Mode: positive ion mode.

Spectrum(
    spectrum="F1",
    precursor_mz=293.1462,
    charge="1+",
    data={135.0900: (2, "C8H11N2+"), 136.0741: (3, "C8H10NO+"), 138.0533: (2, "C7H8NO2+"), 144.0638: (8, "C6H10NO3+"), 163.0405: 2, 180.0667: (24, "C12H8N2+•"), 229.1517: 8, 261.1203: (2, "C14H17N2O3+ (CH4O lost)"), 263.1357: (3, "C14H19N2O3+ (CH2O lost)"), 275.0633: 2, 275.0992: 4, 275.1353: (8, "C15H19N2O3+ (H2O lost)"), 276.1194: (3, "C15H18NO4+ (NH3 lost)"), 293.1460: (100, "C15H21N2O4+ (precursor)")}
)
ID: Ion formula probably C15H21N2O4+. Elutes at 121 s.

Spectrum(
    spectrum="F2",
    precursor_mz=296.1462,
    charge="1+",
    data={176.1048: (14, "C11H14NO+"), 190.0839: (5, "C11H12NO2+"), 204.0993: (29, "C12H14NO2+ (C3H8O3 lost)"), 215.0523: 4, 218.1148: (6, "C13H16NO2+ (C2H6O3 lost)"), 222.1459: (10, "C13H20NO2+ (C2H2O3 lost)"), 232.0938: (17, "C13H14NO3+ (C2H8O2 lost)"), 236.1252: (19, "C13H18NO3+ (C2H4O2 lost)"), 246.1093: (6, "C14H16NO3+ (CH6O2 lost)"), 264.0852: 6, 264.1197: (100, "C14H18NO4+ (CH4O lost)"), 264.1534: 6, 278.1348: (11, "C15H20NO4+ (H2O lost)"), 296.1455: (98, "C15H22NO5+ (precursor)")}
)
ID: C15H22NO5+; most likely C15H21NO5 as [M+H]+. No structure assigned. Elutes at 185 s.

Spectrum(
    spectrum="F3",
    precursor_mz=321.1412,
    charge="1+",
    data={215.1039: (2, "C14H15O2+"), 229.0943: (2, "C13H13N2O2+ (C3H8O3 lost)"), 243.1104: (3, "C14H15N2O2+ (C2H6O3 lost)"), 244.0939: (2, "C14H14NO3+ (C2H7NO2 lost)"), 247.1049: (2, "C13H15N2O3+ (C3H6O2 lost)"), 261.1203: (12, "C14H17N2O3+ (C2H4O2 lost)"), 271.1046: (2, "C15H15N2O3+ (CH6O2 lost)"), 275.1362: (5, "C15H19N2O3+ (CH2O2 lost)"), 289.0785: 2, 289.1151: (9, "C15H17N2O4+ (CH4O lost)"), 289.1503: 2, 303.1313: (10, "C16H19N2O4+ (H2O lost)"), 304.1131: 2, 321.1409: (100, "C16H21N2O5+ (precursor)")}
)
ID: Ion formula C16H21N2O5+; adduct and structure open. Elutes at 180 s.

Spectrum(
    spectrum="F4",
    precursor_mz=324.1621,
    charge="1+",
    data={128.0690: (10, "C6H10NO2+"), 130.0847: (52, "C6H12NO2+"), 139.0377: (9, "C7H7O3+"), 146.0794: (72, "C6H12NO3+"), 160.0948: (23, "C7H14NO3+"), 169.0474: (7, "C8H9O4+"), 180.0668: 15, 181.0705: 13, 256.1150: (8, "C12H18NO5+ (CH8O3 lost)"), 274.1252: (28, "C12H20NO6+ (CH6O2 lost)"), 288.1411: (19, "C13H22NO6+ (2 H2O lost)"), 292.1355: (89, "C12H22NO7+ (CH4O lost)"), 306.1511: (91, "C13H24NO7+ (H2O lost)"), 324.1608: (100, "C13H26NO8+ (precursor)")}
)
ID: C13H26NO8+; most likely C13H25NO8 as [M+H]+. No structure assigned. Likely class: Organooxygen compounds. Elutes at 61 s.

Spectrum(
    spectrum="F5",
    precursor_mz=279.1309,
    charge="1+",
    data={149.0215: (36, "C8H5O3+"), 203.1150: (5, "C12H15N2O+ (C2H4O3 lost)"), 205.0946: (4, "C11H13N2O2+ (C3H6O2 lost)"), 219.1100: (8, "C12H15N2O2+ (C2H4O2 lost)"), 229.0942: (16, "C13H13N2O2+ (CH6O2 lost)"), 229.1302: 4, 233.1255: (6, "C13H17N2O2+ (CH2O2 lost)"), 234.1097: (4, "C13H16NO3+ (CH3NO lost)"), 243.1096: (5, "C14H15N2O2+ (2 H2O lost)"), 247.1045: (27, "C13H15N2O3+ (CH4O lost)"), 247.1405: 8, 261.1200: (38, "C14H17N2O3+ (H2O lost)"), 261.1555: 10, 279.1302: (100, "C14H19N2O4+ (precursor)")}
)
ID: Ion formula C14H19N2O4+; adduct and structure open. Elutes at 172 s.

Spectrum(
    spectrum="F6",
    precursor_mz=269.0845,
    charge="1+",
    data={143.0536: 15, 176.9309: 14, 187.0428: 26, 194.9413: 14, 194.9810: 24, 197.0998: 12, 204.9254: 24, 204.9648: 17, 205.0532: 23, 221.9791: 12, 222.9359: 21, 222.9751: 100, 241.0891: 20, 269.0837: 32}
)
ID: Not annotated. Elutes at 33 s.

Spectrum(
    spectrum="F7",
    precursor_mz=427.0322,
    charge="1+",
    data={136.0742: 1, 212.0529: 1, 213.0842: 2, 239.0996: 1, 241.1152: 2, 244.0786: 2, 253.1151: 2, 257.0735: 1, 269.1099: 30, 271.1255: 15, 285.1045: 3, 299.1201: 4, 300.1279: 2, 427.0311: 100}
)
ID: Unassigned. Elutes at 108 s.

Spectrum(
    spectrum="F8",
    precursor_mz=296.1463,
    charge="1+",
    data={132.0791: (5, "C9H10N+"), 149.0942: (14, "C10H13O+"), 165.0889: (16, "C10H13O2+"), 178.0840: (4, "C10H12NO2+"), 190.1201: (4, "C12H16NO+"), 191.1041: (9, "C12H15O2+"), 192.0993: (9, "C11H14NO2+"), 208.1305: (13, "C12H18NO2+ (C3H4O3 lost)"), 223.1299: (4, "C13H19O3+ (C2H3NO2 lost)"), 238.1042: (12, "C12H16NO4+ (C3H6O lost)"), 250.1405: (29, "C14H20NO3+ (CH2O2 lost)"), 254.1352: (5, "C13H20NO4+ (C2H2O lost)"), 278.1346: (3, "C15H20NO4+ (H2O lost)"), 296.1454: (100, "C15H22NO5+ (precursor)")}
)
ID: C15H22NO5+; most likely C15H21NO5 as [M+H]+. No structure assigned. Elutes at 157 s.

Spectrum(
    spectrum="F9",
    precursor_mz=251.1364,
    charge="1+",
    data={120.0794: (100, "C8H10N+"), 121.0746: 4, 191.1154: (11, "C11H15N2O+ (C2H4O2 lost)"), 219.1101: (24, "C12H15N2O2+ (CH4O lost)"), 251.1356: (43, "C13H19N2O3+ (precursor)")}
)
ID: Ion formula C13H19N2O3+; adduct and structure open. Likely class: Carboxylic acids and derivatives. Elutes at 171 s.

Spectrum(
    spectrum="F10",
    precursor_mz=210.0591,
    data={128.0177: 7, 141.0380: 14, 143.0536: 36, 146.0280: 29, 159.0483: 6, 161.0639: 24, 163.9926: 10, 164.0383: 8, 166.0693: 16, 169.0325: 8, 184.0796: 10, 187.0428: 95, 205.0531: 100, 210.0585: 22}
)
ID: Unassigned. Elutes at 33 s.

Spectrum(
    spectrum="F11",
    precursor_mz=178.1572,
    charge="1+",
    data={120.0794: (3, "C8H10N+ (C4H10 lost)"), 121.0870: 1, 133.0996: (18, "C10H13+ (C2H7N lost)"), 134.0948: (2, "C9H12N+ (C3H8 lost)"), 136.1104: (2, "C9H14N+ (C3H6 lost)"), 137.0774: 1, 146.0796: 2, 146.0946: 1, 148.1101: (1, "C10H14N+ (C2H6 lost)"), 160.0947: 1, 160.1103: 1, 162.1258: (15, "C11H16N+ (CH4 lost)"), 176.1413: 9, 178.1568: (100, "C12H20N+ (precursor)")}
)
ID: C12H20N+; most likely C12H19N as [M+H]+. No structure assigned. Likely class: Benzene and substituted derivatives. Elutes at 45 s.
Possible structures for C12H19N [M+H]+ (probability): 2,6-Diisopropylaniline, CC(C)c1cccc(C(C)C)c1N, p=0.31; none of these, p=0.69

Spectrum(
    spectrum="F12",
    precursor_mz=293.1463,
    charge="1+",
    data={130.0847: (62, "C6H12NO2+"), 136.0741: (29, "C8H10NO+"), 146.0582: (5, "C9H8NO+"), 147.0424: (3, "C9H7O2+"), 215.1151: (3, "C13H15N2O+ (C2H6O3 lost)"), 219.1102: (3, "C12H15N2O2+ (C3H6O2 lost)"), 233.1252: (7, "C13H17N2O2+ (C2H4O2 lost)"), 243.1097: (4, "C14H15N2O2+ (CH6O2 lost)"), 247.1411: (3, "C14H19N2O2+ (CH2O2 lost)"), 261.1194: (9, "C14H17N2O3+ (CH4O lost)"), 275.0995: 3, 275.1355: (19, "C15H19N2O3+ (H2O lost)"), 276.1199: (3, "C15H18NO4+ (NH3 lost)"), 293.1455: (100, "C15H21N2O4+ (precursor)")}
)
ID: Ion formula probably C15H21N2O4+. Elutes at 159 s.

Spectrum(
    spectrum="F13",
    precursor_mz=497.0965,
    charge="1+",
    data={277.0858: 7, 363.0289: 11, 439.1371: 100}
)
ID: Unassigned. Elutes at 39 s.

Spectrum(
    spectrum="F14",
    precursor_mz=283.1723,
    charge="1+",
    data={133.0843: (100, "C6H13O3+ (piece *CCOCCOCCO)"), 177.1099: (24, "C8H17O4+ (piece *CCOCCOCCOCCO)"), 195.1203: (7, "C8H19O5+ (piece *OCCOCCOCCOCCO)"), 239.1460: (7, "C10H23O6+ (C2H4O lost)"), 283.1715: (29, "C12H27O7+ (precursor)")}
)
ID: Hexaethylene glycol, OCCOCCOCCOCCOCCOCCO; C12H26O7, [M+H]+. No standard was run. Likely class: Organooxygen compounds. Elutes at 137 s.
Possible structures for C12H26O7 [M+H]+ (probability): Hexaethylene glycol, OCCOCCOCCOCCOCCOCCO, p=0.96; none of these, p=0.04

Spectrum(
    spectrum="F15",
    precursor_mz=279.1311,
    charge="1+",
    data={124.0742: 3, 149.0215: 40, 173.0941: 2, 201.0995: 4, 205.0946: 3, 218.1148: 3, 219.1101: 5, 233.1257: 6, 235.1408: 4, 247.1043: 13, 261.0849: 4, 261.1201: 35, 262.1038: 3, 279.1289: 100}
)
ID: Unknown. Elutes at 133 s.

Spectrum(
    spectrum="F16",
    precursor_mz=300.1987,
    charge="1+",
    data={133.0843: (63, "C6H13O3+ (piece *CCOCCOCCO)"), 177.1100: 31, 187.1055: 3, 195.1203: (8, "C8H19O5+ (piece *OCCOCCOCCOCCO)"), 239.1460: (8, "C10H23O6+ (piece *OCCOCCOCCOCCOCCO)"), 283.1717: (100, "C12H27O7+ (NH3 lost)")}
)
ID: Hexaethylene glycol, OCCOCCOCCOCCOCCOCCO; C12H26O7, [M+NH4]+. No standard was run. Likely class: Organooxygen compounds. Elutes at 137 s.
Possible structures for C12H26O7 [M+NH4]+ (probability): Hexaethylene glycol, OCCOCCOCCOCCOCCOCCO, p=0.98; none of these, p=0.02

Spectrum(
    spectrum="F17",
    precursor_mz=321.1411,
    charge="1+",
    data={178.1078: (5, "C10H14N2O+•"), 201.0997: (3, "C12H13N2O+"), 229.0943: (6, "C13H13N2O2+ (C3H8O3 lost)"), 243.1099: (5, "C14H15N2O2+ (C2H6O3 lost)"), 245.1255: (3, "C14H17N2O2+ (C2H4O3 lost)"), 259.1409: (10, "C15H19N2O2+ (CH2O3 lost)"), 261.1204: (6, "C14H17N2O3+ (C2H4O2 lost)"), 271.1045: (22, "C15H15N2O3+ (CH6O2 lost)"), 275.1370: 3, 277.1512: (11, "C15H21N2O3+ (CO2 lost)"), 289.1148: (15, "C15H17N2O4+ (CH4O lost)"), 303.0947: 3, 303.1306: (23, "C16H19N2O4+ (H2O lost)"), 321.1408: (100, "C16H21N2O5+ (precursor)")}
)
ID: Ion formula C16H21N2O5+; adduct and structure open. Elutes at 160 s.

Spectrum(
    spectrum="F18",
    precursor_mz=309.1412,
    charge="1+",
    data={120.0794: (10, "C8H10N+"), 162.0741: (5, "C6H12NO4+"), 192.0995: (7, "C11H14NO2+"), 217.0943: (3, "C12H13N2O2+ (C3H8O3 lost)"), 231.1099: (8, "C13H15N2O2+ (C2H6O3 lost)"), 233.1255: (6, "C13H17N2O2+ (C2H4O3 lost)"), 249.1203: (4, "C13H17N2O3+ (C2H4O2 lost)"), 259.1049: (6, "C14H15N2O3+ (CH6O2 lost)"), 263.1360: (4, "C14H19N2O3+ (CH2O2 lost)"), 277.1150: (9, "C14H17N2O4+ (CH4O lost)"), 291.0948: 4, 291.1305: (19, "C15H19N2O4+ (H2O lost)"), 292.1140: (4, "C15H18NO5+ (NH3 lost)"), 309.1407: (100, "C15H21N2O5+ (precursor)")}
)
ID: C15H21N2O5+; most likely C15H20N2O5 as [M+H]+. No structure assigned. Likely class: Carboxylic acids and derivatives. Elutes at 143 s.

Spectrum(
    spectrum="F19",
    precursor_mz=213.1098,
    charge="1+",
    data={121.0634: (17, "C8H9O+ (C3H8O3 lost)"), 121.0998: (47, "C9H13+ (C2H4O4 lost)"), 123.0789: (15, "C8H11O+ (C3H6O3 lost)"), 131.0839: (28, "C10H11+ (CH6O4 lost)"), 135.0788: (55, "C9H11O+ (C2H6O3 lost)"), 139.0736: (17, "C8H11O2+ (C3H6O2 lost)"), 149.0943: (79, "C10H13O+ (CH2O2 + H2O lost)"), 153.0527: (63, "C8H9O3+ (C3H8O lost)"), 153.0891: (35, "C9H13O2+ (C2H4O2 lost)"), 167.0682: (13, "C9H11O3+ (C2H6O lost)"), 167.1046: (25, "C10H15O2+ (CH2O2 lost)"), 177.0888: (100, "C11H13O2+ (2 H2O lost)"), 195.0991: (63, "C11H15O3+ (H2O lost)"), 213.1095: (88, "C11H17O4+ (precursor)")}
)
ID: Ion formula C11H17O4+; adduct and structure open. Elutes at 190 s.

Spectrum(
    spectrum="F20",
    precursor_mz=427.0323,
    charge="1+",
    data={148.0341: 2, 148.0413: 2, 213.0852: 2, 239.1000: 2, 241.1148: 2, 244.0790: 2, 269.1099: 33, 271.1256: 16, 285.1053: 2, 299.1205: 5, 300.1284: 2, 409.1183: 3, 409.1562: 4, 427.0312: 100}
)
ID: Unknown. Elutes at 115 s.

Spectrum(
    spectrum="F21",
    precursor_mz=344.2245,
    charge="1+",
    data={133.0844: (31, "C6H13O3+ (piece *CCOCCOCCO)"), 177.1100: (32, "C8H17O4+ (piece *CCOCCOCCOCCO)"), 221.1357: 5, 239.1460: (7, "C10H23O6+ (piece *OCCOCCOCCOCCOCCO)"), 283.1717: (9, "C12H27O7+ (piece *OCCOCCOCCOCCOCCOCCO)"), 327.1974: (100, "C14H31O8+ (NH3 lost)")}
)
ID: heptaethylene glycol, OCCOCCOCCOCCOCCOCCOCCO; C14H30O8, [M+NH4]+. No standard was run. Likely class: Organooxygen compounds. Elutes at 154 s.
Possible structures for C14H30O8 [M+NH4]+ (probability): heptaethylene glycol, OCCOCCOCCOCCOCCOCCOCCO, p=0.94; none of these, p=0.06

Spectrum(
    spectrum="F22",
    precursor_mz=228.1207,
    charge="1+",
    data={122.0950: (56, "C8H12N+"), 126.0534: (15, "C6H8NO2+"), 136.0740: (6, "C8H10NO+ (C3H8O3 lost)"), 150.0895: (19, "C9H12NO+ (C2H6O3 lost)"), 154.0845: (9, "C8H12NO2+ (C3H6O2 lost)"), 154.1207: (8, "C9H16NO+ (C2H2O3 lost)"), 163.9382: 8, 168.0998: (100, "C9H14NO2+ (C2H4O2 lost)"), 170.1154: (9, "C9H16NO2+ (C2H2O2 lost)"), 178.1206: 5, 182.1152: (9, "C10H16NO2+ (CH2O2 lost)"), 210.1098: (13, "C11H16NO3+ (H2O lost)"), 210.1464: 12, 228.1205: (91, "C11H18NO4+ (precursor)")}
)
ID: Ion formula C11H18NO4+; adduct and structure open. Elutes at 122 s.

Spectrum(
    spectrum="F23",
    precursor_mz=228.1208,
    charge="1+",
    data={122.0950: (52, "C8H12N+"), 126.0534: (18, "C6H8NO2+"), 148.0349: 9, 150.0897: (14, "C9H12NO+ (C2H6O3 lost)"), 154.0846: (5, "C8H12NO2+ (C3H6O2 lost)"), 163.9385: 14, 163.9629: 6, 168.0999: (88, "C9H14NO2+ (C2H4O2 lost)"), 181.9489: 11, 182.1153: (13, "C10H16NO2+ (CH2O2 lost)"), 196.0947: (5, "C10H14NO3+ (CH4O lost)"), 210.1100: (11, "C11H16NO3+ (H2O lost)"), 210.1465: 6, 228.1204: (100, "C11H18NO4+ (precursor)")}
)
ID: C11H18NO4+; most likely C11H17NO4 as [M+H]+. No structure assigned. Elutes at 71 s.

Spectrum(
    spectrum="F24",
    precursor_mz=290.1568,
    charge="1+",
    data={121.0998: (13, "C9H13+"), 123.0790: (7, "C8H11O+"), 123.1154: 4, 127.0738: (20, "C7H11O2+"), 139.1101: (8, "C9H15O+"), 157.1203: (6, "C9H17O2+"), 167.1046: (17, "C10H15O2+"), 169.0838: (100, "C9H13O3+"), 185.1150: (12, "C10H17O3+"), 209.1147: 3, 227.1250: (27, "C12H19O4+ (CH5NO2 lost)"), 255.1196: (6, "C13H19O5+ (H2O + NH3 lost)"), 273.1301: (11, "C13H21O6+ (NH3 lost)"), 290.1553: (7, "C13H24NO6+ (precursor)")}
)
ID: Ion formula C13H24NO6+; adduct and structure open. Elutes at 193 s.

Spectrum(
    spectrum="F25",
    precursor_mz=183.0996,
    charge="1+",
    data={123.0427: (20, "C7H7O2+ (C3H8O lost)"), 123.0790: (60, "C8H11O+ (C2H4O2 lost)"), 125.0582: (100, "C7H9O2+ (C3H6O lost)"), 127.0738: (10, "C7H11O2+ (C3H4O lost)"), 131.9727: 4, 137.0945: (59, "C9H13O+ (CH2O2 lost)"), 141.0893: (9, "C8H13O2+ (C2H2O lost)"), 141.9569: 23, 147.0786: (22, "C10H11O+ (2 H2O lost)"), 154.9883: 23, 155.1048: (22, "C9H15O2+ (CO lost)"), 159.9672: 22, 165.0890: (74, "C10H13O2+ (H2O lost)"), 183.0993: (60, "C10H15O3+ (precursor)")}
)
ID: C10H15O3+; most likely C10H14O3 as [M+H]+. No structure assigned. Elutes at 160 s.

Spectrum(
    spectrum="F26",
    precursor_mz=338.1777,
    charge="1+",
    data={128.0690: (8, "C6H10NO2+"), 130.0847: (45, "C6H12NO2+"), 142.0847: (5, "C7H12NO2+"), 146.0794: (56, "C6H12NO3+"), 148.0951: (7, "C6H14NO3+"), 158.0793: (7, "C7H12NO3+"), 160.0948: (37, "C7H14NO3+"), 172.0949: (6, "C8H14NO3+"), 204.1205: (9, "C9H18NO4+"), 256.1153: (6, "C12H18NO5+ (C2H10O3 lost)"), 274.1252: (7, "C12H20NO6+ (C2H8O2 lost)"), 288.1411: (14, "C13H22NO6+ (CH6O2 lost)"), 306.1511: (100, "C13H24NO7+ (CH4O lost)"), 338.1747: (41, "C14H28NO8+ (precursor)")}
)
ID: C14H28NO8+; most likely C14H27NO8 as [M+H]+. No structure assigned. Elutes at 107 s.

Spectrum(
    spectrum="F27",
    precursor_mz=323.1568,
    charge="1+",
    data={205.0941: (4, "C11H13N2O2+"), 231.1100: (6, "C13H15N2O2+ (C3H8O3 lost)"), 245.1258: (6, "C14H17N2O2+ (C2H6O3 lost)"), 246.1091: (4, "C14H16NO3+ (C2H7NO2 lost)"), 259.1052: (5, "C14H15N2O3+ (C2H8O2 lost)"), 263.0995: (4, "C13H15N2O4+ (C3H8O lost)"), 263.1359: (6, "C14H19N2O3+ (C2H4O2 lost)"), 273.1203: (7, "C15H17N2O3+ (CH6O2 lost)"), 291.0935: 11, 291.1303: (42, "C15H19N2O4+ (CH4O lost)"), 305.1108: 10, 305.1465: (16, "C16H21N2O4+ (H2O lost)"), 306.1296: (7, "C16H20NO5+ (NH3 lost)"), 323.1562: (100, "C16H23N2O5+ (precursor)")}
)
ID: Ion formula probably C16H23N2O5+. Elutes at 167 s.

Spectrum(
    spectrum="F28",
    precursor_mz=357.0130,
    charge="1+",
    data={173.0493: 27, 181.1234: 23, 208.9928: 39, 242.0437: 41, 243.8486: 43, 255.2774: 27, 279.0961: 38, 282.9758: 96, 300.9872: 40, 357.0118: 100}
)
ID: Not annotated. Elutes at 51 s.

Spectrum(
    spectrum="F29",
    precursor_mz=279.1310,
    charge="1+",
    data={124.0742: (3, "C7H10NO+"), 149.0215: (34, "C8H5O3+"), 158.0793: (3, "C7H12NO3+"), 159.0829: 5, 179.0793: (4, "C9H11N2O2+"), 201.0997: (3, "C12H13N2O+ (C2H6O3 lost)"), 219.1101: (4, "C12H15N2O2+ (C2H4O2 lost)"), 229.0944: (3, "C13H13N2O2+ (CH6O2 lost)"), 233.1254: (6, "C13H17N2O2+ (CH2O2 lost)"), 247.1044: (13, "C13H15N2O3+ (CH4O lost)"), 261.0839: 4, 261.1199: (14, "C14H17N2O3+ (H2O lost)"), 262.1035: (3, "C14H16NO4+ (NH3 lost)"), 279.1299: (100, "C14H19N2O4+ (precursor)")}
)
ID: Ion formula C14H19N2O4+; adduct and structure open. Elutes at 122 s.

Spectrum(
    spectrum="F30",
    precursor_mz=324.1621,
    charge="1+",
    data={130.0847: (41, "C6H12NO2+"), 131.0688: (5, "C6H11O3+"), 136.0741: (5, "C8H10NO+"), 146.0794: (19, "C6H12NO3+"), 158.0793: (6, "C7H12NO3+"), 190.1048: (5, "C8H16NO4+"), 224.0890: (6, "C11H14NO4+"), 242.0995: (7, "C11H16NO5+ (C2H10O3 lost)"), 256.1152: (10, "C12H18NO5+ (CH8O3 lost)"), 260.1099: (13, "C11H18NO6+ (C2H8O2 lost)"), 274.1252: (18, "C12H20NO6+ (CH6O2 lost)"), 292.1356: (100, "C12H22NO7+ (CH4O lost)"), 306.1513: (13, "C13H24NO7+ (H2O lost)"), 324.1604: (61, "C13H26NO8+ (precursor)")}
)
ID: Ion formula C13H26NO8+; adduct and structure open. Likely class: Organooxygen compounds. Elutes at 85 s.

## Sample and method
Listed for the study as a whole: Synechococcus, environmental samples
Instrument: Orbitrap Fusion
Preparation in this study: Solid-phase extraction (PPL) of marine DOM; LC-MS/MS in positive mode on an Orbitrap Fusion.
Method: positive mode MS2, Orbitrap Fusion
Material: algal extract diluted in marine DOM
Title: DOM Interlab-LCMS 2021 - lab20
